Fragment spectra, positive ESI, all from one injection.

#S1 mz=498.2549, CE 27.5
129.1276 100 = C8H17O+ | 85.0292 92 = C4H5O2+ | 105.0187 69 = C3H5O4+ | 127.0392 65 = C6H7O3+ | 59.0501 51 = C3H7O+ | 69.0707 51 = C5H9+ | 97.0291 50 = C5H5O2+ | 111.1174 48 = C8H15+ | 87.0083 45 = C3H3O3+ | 145.0497 35 = C6H9O4+ | 69.0344 35 = C4H5O+ | 109.0291 35 = C6H5O2+ | 81.0344 30 = C5H5O+ | 269.1753 28 = C15H25O4+ | 231.0505 28 = C9H11O7+ | 107.0497 22 = C7H7O+ | 81.0706 21 = C6H9+ | 127.1121 21 = C8H15O+ | 105.0554 21 = C4H9O3+ | 159.0289 17 = C6H7O5+ | 225.0549 14 = C14H9O3+ | 99.0444 14 = C5H7O2+ | 57.0342 14 = C3H5O+ | 109.1013 13 = C8H13+ | 55.0549 13 = C4H7+ | 67.0549 13 = C5H7+ | 70.0658 12 | 257.0811 12 = C15H13O4+
ID: Likely formula C21H36O12 ([M+NH4]+, ion C21H40NO12+). Confidence 0.98.

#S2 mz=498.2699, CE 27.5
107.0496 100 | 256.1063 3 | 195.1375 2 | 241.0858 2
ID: Unknown.

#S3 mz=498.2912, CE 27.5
269.1749 100 = C15H25O4+ | 81.0706 60 = C6H9+ | 67.0550 37 = C5H7+ | 177.1275 33 = C12H17O+ | 243.1593 32 = C13H23O4+ | 159.1169 25 = C12H15+ | 93.0704 23 = C7H9+ | 301.2008 18 | 91.0549 14 = C7H7+ | 133.1013 14 = C10H13+ | 251.1643 13 = C15H23O3+ | 79.0550 11 = C6H7+ | 149.1327 11 = C11H17+ | 95.0862 10 = C7H11+ | 71.0499 9 = C4H7O+ | 107.0858 9 = C8H11+ | 123.1170 9 = C9H15+ | 179.1434 8 = C12H19O+ | 187.1333 7 = C10H19O3+ | 445.2444 7 = C22H37O9+ (loss of 2 H2O + NH3) | 83.0862 7 = C6H11+ | 105.0705 7 = C8H9+ | 57.0344 6 = C3H5O+ | 69.0706 6 = C5H9+ | 55.0551 6 = C4H7+ | 131.0859 6 = C10H11+ | 195.1385 6 = C12H19O2+ | 107.0496 6 = C7H7O+
ID: Likely formula C22H40O11 ([M+NH4]+, ion C22H44NO11+). Confidence 0.96.

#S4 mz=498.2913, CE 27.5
269.1749 100 = C15H25O4+ | 81.0705 58 = C6H9+ | 67.0551 40 = C5H7+ | 243.1593 39 = C13H23O4+ | 177.1275 38 = C12H17O+ | 159.1169 24 = C12H15+ | 93.0705 24 = C7H9+ | 85.0292 19 = C4H5O2+ | 301.2012 18 = C16H29O5+ | 107.0495 17 = C7H7O+ | 91.0550 15 = C7H7+ | 129.1275 15 = C8H17O+ | 133.1012 14 = C10H13+ | 69.0706 14 = C5H9+ | 127.0391 14 = C6H7O3+ | 79.0550 14 = C6H7+ | 84.0449 14 | 251.1638 13 | 107.0860 13 = C8H11+ | 97.0290 12 = C5H5O2+ | 71.0500 11 = C4H7O+ | 123.1166 10 = C9H15+ | 149.1327 10 = C11H17+ | 131.0858 9 = C10H11+ | 81.0341 9 = C5H5O+ | 105.0188 9 = C3H5O4+ | 69.0342 9 = C4H5O+ | 95.0861 9 = C7H11+
ID: Likely formula C22H40O11 ([M+NH4]+, ion C22H44NO11+). Confidence 0.94.

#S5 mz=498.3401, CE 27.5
498.3404 100 = C23H44N7O5+ (precursor) | 70.0659 82 = C4H8N+ | 225.1710 38 = C11H21N4O+ | 112.0873 31 = C5H10N3+ | 86.0971 24 = C5H12N+ | 183.1494 14 = C10H19N2O+ | 157.1087 11 = C6H13N4O+ | 116.0710 11 = C5H10NO2+ | 242.1977 6 = C11H24N5O+ | 107.0495 6 = C7H7O+ | 115.0869 5 = C5H11N2O+ | 98.0606 5 = C5H8NO+ | 140.0815 5 = C6H10N3O+ | 60.0566 5 | 383.2770 5 = C18H35N6O3+ | 71.0500 4 = C4H7O+ | 481.3104 4 | 253.1669 4 = C12H21N4O2+ | 401.2887 4 = C18H37N6O4+ (loss of C5H7NO) | 138.1278 4 = C9H16N+ | 355.2806 4 | 84.0814 3 | 69.0706 3 | 211.1449 3 | 72.0815 2 | 270.1934 2 | 85.0292 2 | 93.0703 2
ID: Likely formula C23H43N7O5 ([M+H]+, ion C23H44N7O5+). Likely class: Polypeptides. Confidence 0.98.

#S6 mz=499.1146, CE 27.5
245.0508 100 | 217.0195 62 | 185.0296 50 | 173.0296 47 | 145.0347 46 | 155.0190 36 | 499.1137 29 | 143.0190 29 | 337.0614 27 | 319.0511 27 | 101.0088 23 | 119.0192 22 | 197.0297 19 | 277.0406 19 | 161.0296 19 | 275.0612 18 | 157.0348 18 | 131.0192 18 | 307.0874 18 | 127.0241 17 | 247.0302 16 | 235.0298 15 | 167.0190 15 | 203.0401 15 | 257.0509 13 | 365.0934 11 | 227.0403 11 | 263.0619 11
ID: Not annotated.

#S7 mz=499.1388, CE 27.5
311.0551 100 = C17H11O6+ | 405.0971 55 = C23H17O7+ (loss of C6H6O) | 499.1386 24 = C29H23O8+ (precursor) | 299.0551 20 = C16H11O6+ | 121.0288 17 = C7H5O2+ | 107.0496 10 = C7H7O+ | 195.0291 6 = C9H7O5+ | 177.0182 5 = C9H5O4+ | 183.0443 4 = C12H7O2+ | 255.0660 3 | 109.0285 2 | 393.0968 2
ID: Likely formula C29H22O8 ([M+H]+, ion C29H23O8+). Likely class: Diarylheptanoids. Confidence 0.99.
Possible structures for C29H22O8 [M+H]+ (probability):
  0.19 O=c1c(O)c(-c2ccc(O)cc2)oc2c(Cc3ccc(O)cc3)c(O)c(Cc3ccc(O)cc3)c(O)c12 (in silico)
  0.81 other

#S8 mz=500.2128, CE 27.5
131.0493 100 = C9H7O+ | 103.0547 31 = C8H7+ | 149.0600 5 = C9H9O2+ | 293.1016 3
ID: Likely formula C23H30O11 ([M+NH4]+, ion C23H34NO11+). Confidence 0.95.
Possible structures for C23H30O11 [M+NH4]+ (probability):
  0.12 CC(C)CC(CC(=O)O)(OC1OC(CO)C(O)C(OC(=O)C=Cc2ccccc2)C1O)C(=O)O
  0.12 CC(C)CC(CC(=O)O)(OC1OC(COC(=O)C=Cc2ccccc2)C(O)C(O)C1O)C(=O)O
  0.07 CC(C)CC(CC(=O)O)(OC1OC(CO)C(OC(=O)C=Cc2ccccc2)C(O)C1O)C(=O)O
  0.69 other

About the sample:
Source given for the study: Bletilla striata
Mass spectrometer: Q Exactive
Study: Reference metabolome of Bletilla striata, several tissues, redundant spectra removed
